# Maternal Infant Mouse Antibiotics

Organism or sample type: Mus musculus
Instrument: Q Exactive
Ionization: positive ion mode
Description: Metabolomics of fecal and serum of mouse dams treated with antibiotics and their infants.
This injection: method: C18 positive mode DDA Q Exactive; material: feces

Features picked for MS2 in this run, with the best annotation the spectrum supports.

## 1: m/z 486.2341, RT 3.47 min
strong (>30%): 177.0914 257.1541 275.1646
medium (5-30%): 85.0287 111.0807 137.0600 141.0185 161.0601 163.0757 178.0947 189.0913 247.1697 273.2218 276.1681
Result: Likely formula C23H32O10 ([M+NH4]+, ion C23H36NO10+).
Annotated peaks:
  m/z 85.0287 C4H5O2+
  m/z 111.0807 C7H11O+
  m/z 137.0600 C8H9O2+
  m/z 141.0185 C6H5O4+
  m/z 161.0601 C10H9O2+
  m/z 163.0757 C10H11O2+
  m/z 177.0914 C11H13O2+
  m/z 189.0913 C12H13O2+
  m/z 247.1697 C16H23O2+
  m/z 257.1541 C17H21O2+
  m/z 273.2218 C19H29O+
  m/z 275.1646 C17H23O3+

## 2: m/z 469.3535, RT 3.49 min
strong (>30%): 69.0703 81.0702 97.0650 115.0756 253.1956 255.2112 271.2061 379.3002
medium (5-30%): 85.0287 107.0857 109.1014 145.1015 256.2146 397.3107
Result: Likely formula C27H48O6 ([M+H]+, ion C27H49O6+). Likely class: Steroids and steroid derivatives.
Annotated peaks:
  m/z 69.0703 C5H9+
  m/z 81.0702 C6H9+
  m/z 85.0287 C4H5O2+
  m/z 97.0650 C6H9O+
  m/z 107.0857 C8H11+
  m/z 109.1014 C8H13+
  m/z 115.0756 C6H11O2+
  m/z 145.1015 C11H13+
  m/z 253.1956 C19H25+
  m/z 255.2112 C19H27+
  m/z 379.3002 C27H39O+ loss of H10O5
  m/z 397.3107 C27H41O2+ loss of H8O4

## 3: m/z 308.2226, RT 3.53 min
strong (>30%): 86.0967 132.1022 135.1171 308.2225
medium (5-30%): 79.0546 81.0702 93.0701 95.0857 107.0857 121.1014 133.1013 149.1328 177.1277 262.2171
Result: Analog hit: FA 14:3 amide of leucine | [M+H]+ | delta -28.0313 | -C2H4. 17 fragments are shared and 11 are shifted. Formula C18H29NO3, [M+H]+. Likely change: C2H4 fewer (chain two carbons shorter). Treat the relationship as a lead only.
Annotated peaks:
  m/z 79.0546 C6H7+
  m/z 81.0702 C6H9+
  m/z 86.0967 C5H12N+
  m/z 93.0701 C7H9+
  m/z 95.0857 C7H11+
  m/z 107.0857 C8H11+
  m/z 121.1014 C9H13+ loss of C9H17NO3
  m/z 132.1022 C6H14NO2+ loss of C12H16O
  m/z 133.1013 C10H13+ loss of C8H17NO3
  m/z 135.1171 C10H15+ loss of C8H15NO3
  m/z 149.1328 C11H17+ loss of C7H13NO3
  m/z 177.1277 C12H17O+ loss of C6H13NO2
  m/z 262.2171 C17H28NO+ loss of CH2O2
  m/z 308.2225 precursor

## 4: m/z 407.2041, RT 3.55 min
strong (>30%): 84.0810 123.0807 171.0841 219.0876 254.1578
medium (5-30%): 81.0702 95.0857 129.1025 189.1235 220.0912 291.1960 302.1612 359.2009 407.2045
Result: Likely formula C18H34N2O4S2 ([M+H]+, ion C18H35N2O4S2+). Likely class: Carboxylic acids and derivatives.
Annotated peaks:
  m/z 81.0702 C6H9+
  m/z 84.0810 C5H10N+
  m/z 95.0857 C7H11+
  m/z 123.0807 C8H11O+
  m/z 129.1025 C6H13N2O+
  m/z 171.0841 C9H15OS+
  m/z 189.1235 C8H17N2O3+
  m/z 219.0876 C10H19OS2+ loss of C8H16N2O3
  m/z 254.1578 C14H24NOS+ loss of C4H11NO3S
  m/z 291.1960 C18H27O3+ loss of H8N2OS2
  m/z 302.1612 C15H28NOS2+ loss of C3H7NO3
  m/z 359.2009 C17H31N2O4S+ loss of CH4S
  m/z 407.2045 precursor
Candidates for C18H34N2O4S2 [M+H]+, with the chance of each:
  CSCCC(CCCCC(=O)NCCCCC(NC(C)=O)C(=O)O)SC (in silico): 12%
  other: 88%

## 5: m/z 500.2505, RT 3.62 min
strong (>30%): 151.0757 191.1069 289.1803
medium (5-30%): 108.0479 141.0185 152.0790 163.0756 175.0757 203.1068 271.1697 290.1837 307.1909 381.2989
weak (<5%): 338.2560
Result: Likely formula C24H34O10 ([M+NH4]+, ion C24H38NO10+).
Annotated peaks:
  m/z 141.0185 C6H5O4+
  m/z 151.0757 C9H11O2+
  m/z 163.0756 C10H11O2+
  m/z 175.0757 C11H11O2+
  m/z 191.1069 C12H15O2+
  m/z 203.1068 C13H15O2+
  m/z 271.1697 C18H23O2+
  m/z 289.1803 C18H25O3+
  m/z 307.1909 C18H27O4+ loss of C6H11NO6

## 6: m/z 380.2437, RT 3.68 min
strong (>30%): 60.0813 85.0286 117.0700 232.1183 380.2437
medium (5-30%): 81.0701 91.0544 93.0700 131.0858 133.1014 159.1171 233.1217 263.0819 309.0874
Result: Lipid: CAR 14:4;O (C21H33NO5, [M+H]+).
Annotated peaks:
  m/z 60.0813 C3H10N+
  m/z 81.0701 C6H9+
  m/z 85.0286 C4H5O2+
  m/z 91.0544 C7H7+
  m/z 93.0700 C7H9+
  m/z 117.0700 C9H9+
  m/z 131.0858 C10H11+
  m/z 133.1014 C10H13+
  m/z 159.1171 C12H15+
  m/z 232.1183 C10H18NO5+ loss of C11H16
  m/z 380.2437 precursor

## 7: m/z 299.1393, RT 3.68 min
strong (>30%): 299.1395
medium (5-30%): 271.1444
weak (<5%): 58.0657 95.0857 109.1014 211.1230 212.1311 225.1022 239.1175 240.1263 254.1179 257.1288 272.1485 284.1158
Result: Likely formula C17H18N2O3 ([M+H]+, ion C17H19N2O3+).
Annotated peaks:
  m/z 58.0657 C3H8N+
  m/z 95.0857 C7H11+
  m/z 109.1014 C8H13+ loss of C9H6N2O3
  m/z 211.1230 C14H15N2+ loss of C3H4O3
  m/z 212.1311 C14H16N2+•
  m/z 225.1022 C14H13N2O+ loss of C3H6O2
  m/z 239.1175 C15H15N2O+ loss of C2H4O2
  m/z 240.1263 C15H16N2O+•
  m/z 254.1179 C16H16NO2+ loss of CH3NO
  m/z 257.1288 C15H17N2O2+ loss of C2H2O
  m/z 271.1444 C16H19N2O2+ loss of CO
  m/z 284.1158 C16H16N2O3+•
  m/z 299.1395 precursor

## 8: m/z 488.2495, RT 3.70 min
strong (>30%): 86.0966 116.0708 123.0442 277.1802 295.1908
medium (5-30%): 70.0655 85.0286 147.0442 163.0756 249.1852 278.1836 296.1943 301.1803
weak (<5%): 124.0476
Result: Composition C23H38NO10+; not identified further.
Annotated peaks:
  m/z 85.0286 C4H5O2+
  m/z 123.0442 C7H7O2+
  m/z 147.0442 C9H7O2+
  m/z 163.0756 C10H11O2+
  m/z 249.1852 C16H25O2+
  m/z 277.1802 C17H25O3+
  m/z 295.1908 C17H27O4+ loss of C6H11NO6

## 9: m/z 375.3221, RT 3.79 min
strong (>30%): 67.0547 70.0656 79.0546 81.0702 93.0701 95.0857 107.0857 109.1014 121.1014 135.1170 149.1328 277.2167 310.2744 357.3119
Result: Best ion formula, uncertain: C20H43N2O4+.
Annotated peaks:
  m/z 67.0547 C5H7+
  m/z 70.0656 C4H8N+
  m/z 79.0546 C6H7+
  m/z 81.0702 C6H9+
  m/z 93.0701 C7H9+
  m/z 95.0857 C7H11+
  m/z 107.0857 C8H11+
  m/z 109.1014 C8H13+
  m/z 121.1014 C9H13+
  m/z 135.1170 C10H15+
  m/z 149.1328 C11H17+
  m/z 310.2744 C19H36NO2+ loss of CH7NO2
  m/z 357.3119 C20H41N2O3+ loss of H2O

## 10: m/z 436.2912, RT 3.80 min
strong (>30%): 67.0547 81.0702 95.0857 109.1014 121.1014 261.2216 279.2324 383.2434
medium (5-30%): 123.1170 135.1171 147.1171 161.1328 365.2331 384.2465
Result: Likely formula C21H38O8 ([M+NH4]+, ion C21H42NO8+).
Annotated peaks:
  m/z 67.0547 C5H7+
  m/z 81.0702 C6H9+
  m/z 95.0857 C7H11+
  m/z 109.1014 C8H13+
  m/z 121.1014 C9H13+
  m/z 123.1170 C9H15+
  m/z 135.1171 C10H15+
  m/z 147.1171 C11H15+
  m/z 161.1328 C12H17+
  m/z 261.2216 C18H29O+ loss of C3H13NO7
  m/z 279.2324 C18H31O2+ loss of C3H11NO6
  m/z 365.2331 C21H33O5+ loss of H9NO3
  m/z 383.2434 C21H35O6+ loss of 2 H2O + NH3

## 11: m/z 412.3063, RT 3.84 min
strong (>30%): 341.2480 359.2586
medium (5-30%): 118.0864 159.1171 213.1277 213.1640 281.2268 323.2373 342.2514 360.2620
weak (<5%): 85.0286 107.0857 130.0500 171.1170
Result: Composition C23H42NO5+; not identified further. Likely class: Steroids and steroid derivatives.
Annotated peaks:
  m/z 85.0286 C4H5O2+
  m/z 159.1171 C12H15+
  m/z 171.1170 C13H15+
  m/z 213.1277 C15H17O+ loss of C8H25NO4
  m/z 213.1640 C16H21+ loss of C7H21NO5
  m/z 281.2268 C21H29+ loss of C2H13NO5
  m/z 323.2373 C23H31O+ loss of H11NO4
  m/z 341.2480 C23H33O2+ loss of H9NO3
  m/z 359.2586 C23H35O3+ loss of 2 H2O + NH3

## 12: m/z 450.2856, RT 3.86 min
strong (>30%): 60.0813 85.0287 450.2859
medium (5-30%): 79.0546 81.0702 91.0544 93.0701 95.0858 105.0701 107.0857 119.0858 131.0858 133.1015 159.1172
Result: Composition C25H40NO6+; not identified further. Likely class: Fatty Acyls.
Annotated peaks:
  m/z 60.0813 C3H10N+
  m/z 79.0546 C6H7+
  m/z 81.0702 C6H9+
  m/z 85.0287 C4H5O2+
  m/z 91.0544 C7H7+
  m/z 93.0701 C7H9+
  m/z 95.0858 C7H11+
  m/z 105.0701 C8H9+
  m/z 107.0857 C8H11+
  m/z 119.0858 C9H11+
  m/z 131.0858 C10H11+
  m/z 133.1015 C10H13+
  m/z 159.1172 C12H15+
  m/z 450.2859 precursor

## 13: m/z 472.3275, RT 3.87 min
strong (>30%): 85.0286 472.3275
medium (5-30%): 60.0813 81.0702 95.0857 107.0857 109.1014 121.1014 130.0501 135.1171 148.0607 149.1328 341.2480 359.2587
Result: Composition C25H46NO7+; not identified further. Likely class: Fatty Acyls.
Annotated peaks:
  m/z 60.0813 C3H10N+
  m/z 81.0702 C6H9+
  m/z 85.0286 C4H5O2+
  m/z 95.0857 C7H11+
  m/z 107.0857 C8H11+
  m/z 109.1014 C8H13+
  m/z 121.1014 C9H13+
  m/z 130.0501 C5H8NO3+
  m/z 135.1171 C10H15+
  m/z 148.0607 C5H10NO4+
  m/z 149.1328 C11H17+
  m/z 341.2480 C23H33O2+ loss of C2H13NO5
  m/z 359.2587 C23H35O3+ loss of C2H11NO4
  m/z 472.3275 precursor

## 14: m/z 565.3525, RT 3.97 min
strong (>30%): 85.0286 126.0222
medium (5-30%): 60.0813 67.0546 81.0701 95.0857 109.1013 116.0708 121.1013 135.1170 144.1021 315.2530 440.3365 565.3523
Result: Likely formula C27H52N2O8S ([M+H]+, ion C27H53N2O8S+). Likely class: Fatty Acyls.
Annotated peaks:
  m/z 60.0813 C3H10N+
  m/z 67.0546 C5H7+
  m/z 81.0701 C6H9+
  m/z 85.0286 C4H5O2+
  m/z 95.0857 C7H11+
  m/z 109.1013 C8H13+
  m/z 116.0708 C5H10NO2+
  m/z 121.1013 C9H13+
  m/z 126.0222 C2H8NO3S+
  m/z 135.1170 C10H15+
  m/z 144.1021 C7H14NO2+
  m/z 315.2530 C18H35O4+
  m/z 565.3523 precursor
Candidates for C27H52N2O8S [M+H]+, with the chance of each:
  C[N+](C)(C)CC(CC(=O)[O-])OC(=O)CCCCCCCCCCCCCCCCC(=O)NCCS(=O)(=O)O (in silico): 22%
  other: 78%

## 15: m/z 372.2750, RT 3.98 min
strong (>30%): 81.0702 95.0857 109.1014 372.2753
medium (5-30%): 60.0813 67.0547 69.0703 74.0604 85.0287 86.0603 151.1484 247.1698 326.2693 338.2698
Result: Likely formula C20H37NO5 ([M+H]+, ion C20H38NO5+).
Annotated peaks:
  m/z 60.0813 C3H10N+
  m/z 67.0547 C5H7+
  m/z 69.0703 C5H9+
  m/z 74.0604 C3H8NO+
  m/z 81.0702 C6H9+
  m/z 85.0287 C4H5O2+
  m/z 86.0603 C4H8NO+
  m/z 95.0857 C7H11+
  m/z 109.1014 C8H13+
  m/z 151.1484 C11H19+
  m/z 326.2693 C19H36NO3+ loss of CH2O2
  m/z 372.2753 precursor

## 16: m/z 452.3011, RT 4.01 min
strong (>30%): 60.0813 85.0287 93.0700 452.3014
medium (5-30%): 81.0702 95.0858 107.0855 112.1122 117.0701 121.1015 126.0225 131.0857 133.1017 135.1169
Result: acylcarnitine; CAR 18:4;O2; C25H41NO6; [M+H]+.
Annotated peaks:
  m/z 60.0813 C3H10N+
  m/z 81.0702 C6H9+
  m/z 85.0287 C4H5O2+
  m/z 93.0700 C7H9+
  m/z 95.0858 C7H11+
  m/z 107.0855 C8H11+
  m/z 112.1122 C7H14N+
  m/z 117.0701 C9H9+
  m/z 121.1015 C9H13+
  m/z 131.0857 C10H11+
  m/z 133.1017 C10H13+
  m/z 135.1169 C10H15+
  m/z 452.3014 precursor

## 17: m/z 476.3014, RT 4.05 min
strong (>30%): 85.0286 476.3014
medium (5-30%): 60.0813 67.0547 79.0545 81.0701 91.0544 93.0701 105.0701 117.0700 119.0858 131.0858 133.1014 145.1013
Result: Composition C27H42NO6+; not identified further.
Annotated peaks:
  m/z 60.0813 C3H10N+
  m/z 67.0547 C5H7+
  m/z 79.0545 C6H7+
  m/z 81.0701 C6H9+
  m/z 85.0286 C4H5O2+
  m/z 91.0544 C7H7+
  m/z 93.0701 C7H9+
  m/z 105.0701 C8H9+
  m/z 117.0700 C9H9+
  m/z 119.0858 C9H11+
  m/z 131.0858 C10H11+
  m/z 133.1014 C10H13+
  m/z 145.1013 C11H13+
  m/z 476.3014 precursor

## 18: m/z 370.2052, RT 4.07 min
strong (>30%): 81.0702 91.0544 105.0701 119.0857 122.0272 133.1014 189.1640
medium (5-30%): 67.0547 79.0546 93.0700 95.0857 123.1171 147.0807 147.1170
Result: Likely formula C19H31NO4S ([M+H]+, ion C19H32NO4S+).
Annotated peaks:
  m/z 67.0547 C5H7+
  m/z 79.0546 C6H7+
  m/z 81.0702 C6H9+
  m/z 91.0544 C7H7+
  m/z 93.0700 C7H9+
  m/z 95.0857 C7H11+
  m/z 105.0701 C8H9+
  m/z 119.0857 C9H11+
  m/z 122.0272 C3H8NO2S+
  m/z 123.1171 C9H15+
  m/z 133.1014 C10H13+
  m/z 147.0807 C10H11O+
  m/z 147.1170 C11H15+
  m/z 189.1640 C14H21+ loss of C5H11NO4S
Candidates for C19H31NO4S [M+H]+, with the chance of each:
  CCCCCCCC=CC=CC=CC(CC(=O)O)SCC(N)C(=O)O (in silico): 14%
  other: 86%

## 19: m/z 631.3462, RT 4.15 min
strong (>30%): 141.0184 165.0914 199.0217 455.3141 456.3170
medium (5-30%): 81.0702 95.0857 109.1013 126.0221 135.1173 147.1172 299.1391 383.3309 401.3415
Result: Likely formula C33H52O10 ([M+Na]+, ion C33H52NaO10+).
Annotated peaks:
  m/z 81.0702 C6H9+
  m/z 95.0857 C7H11+
  m/z 109.1013 C8H13+
  m/z 135.1173 C10H15+
  m/z 141.0184 C6H5O4+
  m/z 147.1172 C11H15+
  m/z 165.0914 C10H13O2+
  m/z 199.0217 C6H8NaO6+
  m/z 383.3309 C27H43O+
  m/z 401.3415 C27H45O2+
  m/z 455.3141 C27H44NaO4+ loss of C6H8O6

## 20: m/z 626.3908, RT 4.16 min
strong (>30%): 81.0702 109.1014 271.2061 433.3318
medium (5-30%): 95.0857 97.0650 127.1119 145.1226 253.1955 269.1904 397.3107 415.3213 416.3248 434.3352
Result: Likely formula C33H52O10 ([M+NH4]+, ion C33H56NO10+). Likely class: Steroids and steroid derivatives.
Annotated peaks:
  m/z 81.0702 C6H9+
  m/z 95.0857 C7H11+
  m/z 97.0650 C6H9O+
  m/z 109.1014 C8H13+
  m/z 127.1119 C8H15O+
  m/z 145.1226 C8H17O2+
  m/z 253.1955 C19H25+
  m/z 269.1904 C19H25O+
  m/z 271.2061 C19H27O+
  m/z 397.3107 C27H41O2+
  m/z 415.3213 C27H43O3+
  m/z 433.3318 C27H45O4+ loss of C6H11NO6

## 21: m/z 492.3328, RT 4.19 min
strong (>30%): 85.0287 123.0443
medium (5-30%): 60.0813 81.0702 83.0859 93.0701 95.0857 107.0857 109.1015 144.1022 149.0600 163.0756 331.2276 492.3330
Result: Level 3: related to CAR 20:4, with +CO2 (+43.9898 Da). 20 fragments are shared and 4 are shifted. That gives C28H45NO6 ([M+H]+). The link is tentative.
Annotated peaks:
  m/z 60.0813 C3H10N+
  m/z 81.0702 C6H9+
  m/z 83.0859 C6H11+
  m/z 85.0287 C4H5O2+
  m/z 93.0701 C7H9+
  m/z 95.0857 C7H11+
  m/z 107.0857 C8H11+
  m/z 109.1015 C8H13+
  m/z 123.0443 C7H7O2+
  m/z 144.1022 C7H14NO2+
  m/z 149.0600 C9H9O2+
  m/z 163.0756 C10H11O2+
  m/z 492.3330 precursor

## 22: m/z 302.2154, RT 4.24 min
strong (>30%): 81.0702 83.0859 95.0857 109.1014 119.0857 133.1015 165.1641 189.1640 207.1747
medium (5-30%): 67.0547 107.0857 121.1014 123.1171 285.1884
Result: Best ion formula, uncertain: C16H32NO2S+.
Annotated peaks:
  m/z 67.0547 C5H7+
  m/z 81.0702 C6H9+
  m/z 83.0859 C6H11+
  m/z 95.0857 C7H11+
  m/z 107.0857 C8H11+ loss of C8H21NO2S
  m/z 109.1014 C8H13+ loss of C8H19NO2S
  m/z 119.0857 C9H11+ loss of C7H21NO2S
  m/z 121.1014 C9H13+ loss of C7H19NO2S
  m/z 123.1171 C9H15+ loss of C7H17NO2S
  m/z 133.1015 C10H13+ loss of C6H19NO2S
  m/z 165.1641 C12H21+ loss of C4H11NO2S
  m/z 189.1640 C14H21+ loss of C2H11NO2S
  m/z 207.1747 C14H23O+ loss of C2H9NOS
  m/z 285.1884 C16H29O2S+ loss of NH3

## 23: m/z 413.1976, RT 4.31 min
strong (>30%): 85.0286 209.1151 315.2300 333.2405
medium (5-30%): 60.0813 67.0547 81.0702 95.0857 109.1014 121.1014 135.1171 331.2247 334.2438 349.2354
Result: Likely formula C19H34O6S ([M+Na]+, ion C19H34NaO6S+).
Annotated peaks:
  m/z 67.0547 C5H7+
  m/z 81.0702 C6H9+
  m/z 85.0286 C4H5O2+
  m/z 95.0857 C7H11+
  m/z 109.1014 C8H13+
  m/z 121.1014 C9H13+
  m/z 135.1171 C10H15+
  m/z 209.1151 C10H18NaO3+
  m/z 315.2300 C19H32NaO2+ loss of H2O4S
  m/z 331.2247 C19H32NaO3+ loss of H2O3S
  m/z 333.2405 C19H34NaO3+ loss of SO3
  m/z 349.2354 C19H34NaO4+ loss of O2S

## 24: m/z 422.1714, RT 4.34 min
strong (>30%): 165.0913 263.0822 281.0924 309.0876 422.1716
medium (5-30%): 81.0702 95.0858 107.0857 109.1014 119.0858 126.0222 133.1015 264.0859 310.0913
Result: Best ion formula, uncertain: C23H24N3O5+.
Annotated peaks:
  m/z 81.0702 C6H9+
  m/z 95.0858 C7H11+
  m/z 107.0857 C8H11+
  m/z 109.1014 C8H13+
  m/z 119.0858 C9H11+
  m/z 133.1015 C10H13+
  m/z 165.0913 C10H13O2+
  m/z 263.0822 C16H11N2O2+ loss of C7H13NO3
  m/z 281.0924 C16H13N2O3+ loss of C7H11NO2
  m/z 309.0876 C17H13N2O4+ loss of C6H11NO
  m/z 422.1716 precursor

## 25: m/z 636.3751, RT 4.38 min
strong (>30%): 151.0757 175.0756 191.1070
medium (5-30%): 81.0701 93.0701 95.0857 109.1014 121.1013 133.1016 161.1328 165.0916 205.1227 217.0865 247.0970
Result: Likely formula C34H50O10 ([M+NH4]+, ion C34H54NO10+).
Annotated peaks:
  m/z 81.0701 C6H9+
  m/z 93.0701 C7H9+
  m/z 95.0857 C7H11+
  m/z 109.1014 C8H13+
  m/z 121.1013 C9H13+
  m/z 133.1016 C10H13+
  m/z 151.0757 C9H11O2+
  m/z 161.1328 C12H17+
  m/z 165.0916 C10H13O2+
  m/z 175.0756 C11H11O2+
  m/z 191.1070 C12H15O2+
  m/z 205.1227 C13H17O2+
  m/z 217.0865 C13H13O3+
  m/z 247.0970 C14H15O4+

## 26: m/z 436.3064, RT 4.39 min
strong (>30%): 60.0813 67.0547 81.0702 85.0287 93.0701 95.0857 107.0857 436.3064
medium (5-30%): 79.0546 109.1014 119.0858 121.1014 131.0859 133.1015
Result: CAR 18:4;O, C25H41NO5, [M+H]+; acylcarnitine by its class-specific fragments.
Annotated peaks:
  m/z 60.0813 C3H10N+
  m/z 67.0547 C5H7+
  m/z 79.0546 C6H7+
  m/z 81.0702 C6H9+
  m/z 85.0287 C4H5O2+
  m/z 93.0701 C7H9+
  m/z 95.0857 C7H11+
  m/z 107.0857 C8H11+
  m/z 109.1014 C8H13+
  m/z 119.0858 C9H11+
  m/z 121.1014 C9H13+
  m/z 131.0859 C10H11+
  m/z 133.1015 C10H13+
  m/z 436.3064 precursor

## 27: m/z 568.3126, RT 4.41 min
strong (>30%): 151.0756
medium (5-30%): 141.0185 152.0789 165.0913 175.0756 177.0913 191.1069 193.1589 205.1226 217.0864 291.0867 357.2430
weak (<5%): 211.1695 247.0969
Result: Likely formula C29H42O10 ([M+NH4]+, ion C29H46NO10+).
Annotated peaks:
  m/z 141.0185 C6H5O4+
  m/z 151.0756 C9H11O2+
  m/z 165.0913 C10H13O2+
  m/z 175.0756 C11H11O2+
  m/z 177.0913 C11H13O2+
  m/z 191.1069 C12H15O2+
  m/z 193.1589 C13H21O+
  m/z 205.1226 C13H17O2+
  m/z 211.1695 C13H23O2+
  m/z 217.0864 C13H13O3+
  m/z 247.0969 C14H15O4+
  m/z 291.0867 C15H15O6+
  m/z 357.2430 C23H33O3+

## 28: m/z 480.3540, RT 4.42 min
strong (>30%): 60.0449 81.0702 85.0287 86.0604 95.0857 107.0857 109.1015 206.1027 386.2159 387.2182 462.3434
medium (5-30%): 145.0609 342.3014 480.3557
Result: Best ion formula, uncertain: C24H50NO8+.
Annotated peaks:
  m/z 60.0449 C2H6NO+
  m/z 81.0702 C6H9+
  m/z 85.0287 C4H5O2+
  m/z 86.0604 C4H8NO+
  m/z 95.0857 C7H11+
  m/z 107.0857 C8H11+
  m/z 109.1015 C8H13+
  m/z 206.1027 C8H16NO5+
  m/z 342.3014 C20H40NO3+ loss of C4H10O5
  m/z 462.3434 C24H48NO7+ loss of H2O
  m/z 480.3557 precursor

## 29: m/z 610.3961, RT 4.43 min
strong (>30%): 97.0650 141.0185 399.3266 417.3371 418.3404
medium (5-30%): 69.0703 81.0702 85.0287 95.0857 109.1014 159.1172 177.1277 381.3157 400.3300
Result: Likely formula C33H52O9 ([M+NH4]+, ion C33H56NO9+).
Annotated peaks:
  m/z 69.0703 C5H9+
  m/z 81.0702 C6H9+
  m/z 85.0287 C4H5O2+
  m/z 95.0857 C7H11+
  m/z 97.0650 C6H9O+
  m/z 109.1014 C8H13+
  m/z 141.0185 C6H5O4+
  m/z 159.1172 C12H15+
  m/z 177.1277 C12H17O+
  m/z 381.3157 C27H41O+
  m/z 399.3266 C27H43O2+
  m/z 417.3371 C27H45O3+ loss of C6H11NO6

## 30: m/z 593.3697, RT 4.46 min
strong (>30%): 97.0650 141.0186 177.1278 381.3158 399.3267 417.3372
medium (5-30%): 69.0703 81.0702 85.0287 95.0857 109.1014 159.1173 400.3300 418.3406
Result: Likely formula C33H52O9 ([M+H]+, ion C33H53O9+). Likely class: Steroids and steroid derivatives.
Annotated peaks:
  m/z 69.0703 C5H9+
  m/z 81.0702 C6H9+
  m/z 85.0287 C4H5O2+
  m/z 95.0857 C7H11+
  m/z 97.0650 C6H9O+
  m/z 109.1014 C8H13+
  m/z 141.0186 C6H5O4+
  m/z 159.1173 C12H15+
  m/z 177.1278 C12H17O+
  m/z 381.3158 C27H41O+
  m/z 399.3267 C27H43O2+ loss of C6H10O7
  m/z 417.3372 C27H45O3+ loss of C6H8O6

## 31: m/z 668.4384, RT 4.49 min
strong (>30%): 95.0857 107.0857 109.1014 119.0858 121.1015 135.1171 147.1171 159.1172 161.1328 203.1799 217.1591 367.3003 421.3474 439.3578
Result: Likely formula C36H58O10 ([M+NH4]+, ion C36H62NO10+).
Annotated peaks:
  m/z 95.0857 C7H11+
  m/z 107.0857 C8H11+
  m/z 109.1014 C8H13+
  m/z 119.0858 C9H11+
  m/z 121.1015 C9H13+
  m/z 135.1171 C10H15+
  m/z 147.1171 C11H15+
  m/z 159.1172 C12H15+
  m/z 161.1328 C12H17+
  m/z 203.1799 C15H23+
  m/z 217.1591 C15H21O+
  m/z 367.3003 C26H39O+
  m/z 439.3578 C30H47O2+

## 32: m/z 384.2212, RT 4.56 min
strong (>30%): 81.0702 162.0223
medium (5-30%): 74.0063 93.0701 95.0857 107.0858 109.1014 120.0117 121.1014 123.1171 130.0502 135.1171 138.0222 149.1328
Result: Likely formula C20H33NO4S ([M+H]+, ion C20H34NO4S+).
Annotated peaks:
  m/z 74.0063 C2H4NS+
  m/z 81.0702 C6H9+
  m/z 93.0701 C7H9+
  m/z 95.0857 C7H11+
  m/z 107.0858 C8H11+
  m/z 109.1014 C8H13+
  m/z 120.0117 C3H6NO2S+
  m/z 121.1014 C9H13+
  m/z 123.1171 C9H15+
  m/z 130.0502 C5H8NO3+
  m/z 135.1171 C10H15+
  m/z 138.0222 C3H8NO3S+
  m/z 149.1328 C11H17+
  m/z 162.0223 C5H8NO3S+

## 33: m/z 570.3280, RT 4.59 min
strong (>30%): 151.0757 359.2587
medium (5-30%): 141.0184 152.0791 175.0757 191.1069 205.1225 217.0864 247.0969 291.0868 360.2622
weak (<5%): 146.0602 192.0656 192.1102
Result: Likely formula C29H44O10 ([M+NH4]+, ion C29H48NO10+).
Annotated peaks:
  m/z 141.0184 C6H5O4+
  m/z 151.0757 C9H11O2+
  m/z 175.0757 C11H11O2+
  m/z 191.1069 C12H15O2+
  m/z 192.0656 C10H10NO3+
  m/z 205.1225 C13H17O2+
  m/z 217.0864 C13H13O3+
  m/z 247.0969 C14H15O4+
  m/z 291.0868 C15H15O6+
  m/z 359.2587 C23H35O3+
